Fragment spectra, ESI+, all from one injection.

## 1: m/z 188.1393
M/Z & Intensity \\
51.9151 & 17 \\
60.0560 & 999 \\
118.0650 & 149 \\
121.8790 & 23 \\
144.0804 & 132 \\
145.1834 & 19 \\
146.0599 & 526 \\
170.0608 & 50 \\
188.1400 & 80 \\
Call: Ion formula C8H18N3O2+; adduct and structure open. Another ion of the same compound would help confirm this. Confidence 0.94. RT 0.9 min.

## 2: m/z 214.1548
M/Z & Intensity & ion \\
55.0548 & 27 &  \\
56.0499 & 88 & C3H6N+ \\
60.0561 & 224 &  \\
67.0545 & 36 &  \\
69.0702 & 50 & C5H9+ \\
81.0701 & 32 &  \\
86.0351 & 20 &  \\
86.0714 & 17 &  \\
93.0699 & 28 &  \\
95.0855 & 220 & C7H11+ \\
97.0651 & 21 &  \\
97.1012 & 80 & C7H13+ \\
98.0712 & 20 &  \\
100.0869 & 42 & C4H10N3+ \\
109.1012 & 155 & C8H13+ \\
110.0713 & 20 &  \\
111.0805 & 51 & C7H11O+ \\
119.0854 & 30 &  \\
122.0963 & 24 &  \\
123.0804 & 38 &  \\
126.1277 & 20 &  \\
136.1122 & 40 & C9H14N+ \\
137.0961 & 71 & C9H13O+ \\
140.1069 & 246 & C8H14NO+ \\
147.0913 & 21 &  \\
154.1226 & 567 & C9H16NO+ \\
155.1066 & 309 & C9H15O2+ \\
165.1021 & 37 &  \\
172.1331 & 999 & C9H18NO2+ \\
178.1335 & 63 & C10H16N3+ \\
179.1176 & 28 &  \\
180.1018 & 19 &  \\
182.1291 & 18 &  \\
196.1443 & 341 & C10H18N3O+ \\
197.1283 & 26 &  \\
214.1549 & 776 & precursor \\
Call: Likely formula C10H19N3O2 ([M+H]+, ion C10H20N3O2+). Confidence 0.86. RT 0.9 min.

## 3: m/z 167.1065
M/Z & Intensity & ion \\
55.0184 & 53 & C3H3O+ \\
55.0546 & 48 & C4H7+ \\
67.0546 & 46 & C5H7+ \\
69.0337 & 42 & C4H5O+ \\
69.0702 & 34 &  \\
71.0494 & 41 & C4H7O+ \\
79.0544 & 198 & C6H7+ \\
81.0338 & 32 &  \\
81.0700 & 358 & C6H9+ \\
85.0648 & 53 & C5H9O+ \\
91.0543 & 100 & C7H7+ \\
93.0699 & 157 & C7H9+ \\
95.0491 & 66 & C6H7O+ \\
95.0856 & 79 & C7H11+ \\
97.0283 & 39 &  \\
97.0647 & 138 & C6H9O+ \\
97.1011 & 212 & C7H13+ \\
105.0699 & 63 & C8H9+ \\
107.0490 & 84 & C7H7O+ \\
107.0854 & 754 & C8H11+ \\
109.0648 & 999 & C7H9O+ \\
111.0803 & 54 & C7H11O+ \\
121.0647 & 143 & C8H9O+ \\
121.1012 & 293 & C9H13+ \\
123.0804 & 129 & C8H11O+ \\
125.0599 & 183 & C7H9O2+ \\
125.0961 & 578 &  \\
131.0854 & 178 & C10H11+ \\
135.0441 & 42 &  \\
139.0391 & 46 &  \\
139.0754 & 58 & C8H11O2+ \\
149.0233 & 87 &  \\
149.0596 & 237 &  \\
149.0961 & 488 & C10H13O+ \\
152.0469 & 35 &  \\
167.1066 & 900 & precursor \\
Call: Ion formula C10H15O2+; adduct and structure open. Confidence 1.00. RT 0.9 min.

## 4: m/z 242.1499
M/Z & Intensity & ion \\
60.0560 & 999 &  \\
81.0701 & 15 &  \\
86.0714 & 18 &  \\
93.0700 & 35 &  \\
95.0492 & 19 &  \\
95.0856 & 47 & C7H11+ \\
97.0648 & 18 &  \\
99.0440 & 17 &  \\
101.0597 & 23 &  \\
105.0699 & 16 &  \\
111.0804 & 12 &  \\
119.0855 & 19 &  \\
123.0804 & 99 & C8H11O+ \\
137.0961 & 23 &  \\
141.0910 & 29 &  \\
147.0804 & 68 & C10H11O+ \\
165.0910 & 199 & C10H13O2+ \\
182.1170 & 12 &  \\
183.1015 & 178 & C10H15O3+ \\
206.1311 & 10 &  \\
210.1230 & 21 &  \\
224.1395 & 25 &  \\
242.1498 & 364 & precursor \\
Call: Likely formula C11H19N3O3 ([M+H]+, ion C11H20N3O3+). Confidence 0.74. RT 0.9 min.

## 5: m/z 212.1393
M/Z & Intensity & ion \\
60.0561 & 363 &  \\
65.0167 & 32 &  \\
69.9075 & 28 &  \\
72.0559 & 50 &  \\
79.0544 & 36 & C6H7+ \\
81.0698 & 30 & C6H9+ \\
93.0699 & 117 & C7H9+ \\
98.0349 & 73 & C3H4N3O+ \\
98.0707 & 42 & C4H8N3+ \\
100.0506 & 65 & C3H6N3O+ \\
107.0853 & 64 & C8H11+ \\
109.0647 & 51 & C7H9O+ \\
110.0714 & 41 & C5H8N3+ \\
112.0357 & 31 &  \\
135.0802 & 73 & C9H11O+ \\
138.0659 & 41 & C6H8N3O+ \\
138.0914 & 75 & C8H12NO+ \\
152.1069 & 321 & C9H14NO+ \\
153.0912 & 123 & C9H13O2+ \\
154.0860 & 37 & C8H12NO2+ \\
162.1025 & 604 & C9H12N3+ \\
169.0048 & 37 &  \\
170.1176 & 695 & C9H16NO2+ \\
176.1172 & 45 & C10H14N3+ \\
180.1130 & 149 & C9H14N3O+ \\
188.9250 & 37 &  \\
193.9295 & 57 &  \\
194.1292 & 227 & C10H16N3O+ \\
195.1133 & 59 & C10H15N2O2+ \\
212.1393 & 999 & precursor \\
Call: Ion formula C10H18N3O2+; adduct and structure open. Confidence 0.97. RT 0.9 min.

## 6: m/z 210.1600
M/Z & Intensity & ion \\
60.0561 & 322 &  \\
70.0654 & 35 & C4H8N+ \\
71.0497 & 28 & C4H7O+ \\
81.0700 & 56 & C6H9+ \\
91.0541 & 41 & C7H7+ \\
93.0699 & 651 & C7H9+ \\
94.0651 & 27 & C6H8N+ \\
95.0495 & 28 & C6H7O+ \\
98.0714 & 38 & C4H8N3+ \\
105.0698 & 39 & C8H9+ \\
107.0856 & 85 & C8H11+ \\
109.1012 & 28 & C8H13+ \\
110.0966 & 256 & C7H12N+ \\
111.0807 & 23 &  \\
117.1266 & 22 &  \\
125.0962 & 78 &  \\
133.1011 & 343 & C10H13+ \\
134.0961 & 23 &  \\
135.0917 & 86 & C8H11N2+ \\
140.0710 & 26 &  \\
150.0913 & 68 & C9H12NO+ \\
150.1273 & 138 & C10H16N+ \\
151.0389 & 262 &  \\
151.1122 & 115 & C10H15O+ \\
152.1172 & 58 & C8H14N3+ \\
168.1022 & 58 &  \\
168.1379 & 264 & C10H18NO+ \\
175.1239 & 36 &  \\
192.1499 & 57 & C11H18N3+ \\
193.1335 & 50 & C11H17N2O+ \\
210.1605 & 999 & precursor \\
Call: Ion formula C11H20N3O+; adduct and structure open. Confidence 0.95. RT 1.0 min.

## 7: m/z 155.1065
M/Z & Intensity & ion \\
55.0547 & 28 &  \\
56.0499 & 28 &  \\
56.9653 & 51 &  \\
67.0546 & 106 & C5H7+ \\
69.0702 & 122 & C5H9+ \\
71.0494 & 238 & C4H7O+ \\
72.9374 & 100 &  \\
79.0544 & 62 & C6H7+ \\
81.0337 & 24 &  \\
81.0700 & 80 & C6H9+ \\
85.0286 & 31 &  \\
85.0648 & 177 & C5H9O+ \\
86.0964 & 48 &  \\
90.9478 & 74 &  \\
91.0544 & 33 &  \\
93.0698 & 147 & C7H9+ \\
95.0491 & 210 & C6H7O+ \\
95.0855 & 417 & C7H11+ \\
97.0648 & 999 & C6H9O+ \\
99.0440 & 595 & C5H7O2+ \\
107.0855 & 40 &  \\
109.0649 & 178 & C7H9O+ \\
109.1012 & 164 & C8H13+ \\
111.0438 & 104 & C6H7O2+ \\
111.0805 & 122 & C7H11O+ \\
113.9636 & 229 &  \\
119.0856 & 45 & C9H11+ \\
123.0439 & 111 &  \\
125.0961 & 34 &  \\
127.0392 & 27 &  \\
129.0545 & 30 &  \\
131.9744 & 99 &  \\
137.0596 & 24 &  \\
137.0959 & 184 & C9H13O+ \\
140.0462 & 52 &  \\
155.1066 & 914 & precursor \\
Call: Ion formula C9H15O2+; adduct and structure open. Confidence 1.00. Co-elutes with scan 2, which gives this ion as a fragment: possibly formed in the source. RT 1.0 min.

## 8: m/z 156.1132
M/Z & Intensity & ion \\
69.0702 & 17 &  \\
86.0602 & 17 &  \\
86.0965 & 999 & C5H12N+ \\
128.1182 & 136 & C6H14N3+ \\
156.1131 & 366 & precursor \\
Call: Likely formula C7H13N3O ([M+H]+, ion C7H14N3O+). Confidence 0.98. RT 1.0 min.
Structure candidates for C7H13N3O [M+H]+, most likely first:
  15% 2-amino-4-butyl-1,4-dihydroimidazol-5-one, CCCCC1N=C(N)NC1=O
  10% 2-amino-4,4-diethyl-1H-imidazol-5-one, CCC1(CC)N=C(N)NC1=O
  5% 2-amino-4-(2-methylpropyl)-1,4-dihydroimidazol-5-one, CC(C)CC1N=C(N)NC1=O
  70% other

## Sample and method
Source given for the study: environmental samples
Mass spectrometer: Q Exactive
Study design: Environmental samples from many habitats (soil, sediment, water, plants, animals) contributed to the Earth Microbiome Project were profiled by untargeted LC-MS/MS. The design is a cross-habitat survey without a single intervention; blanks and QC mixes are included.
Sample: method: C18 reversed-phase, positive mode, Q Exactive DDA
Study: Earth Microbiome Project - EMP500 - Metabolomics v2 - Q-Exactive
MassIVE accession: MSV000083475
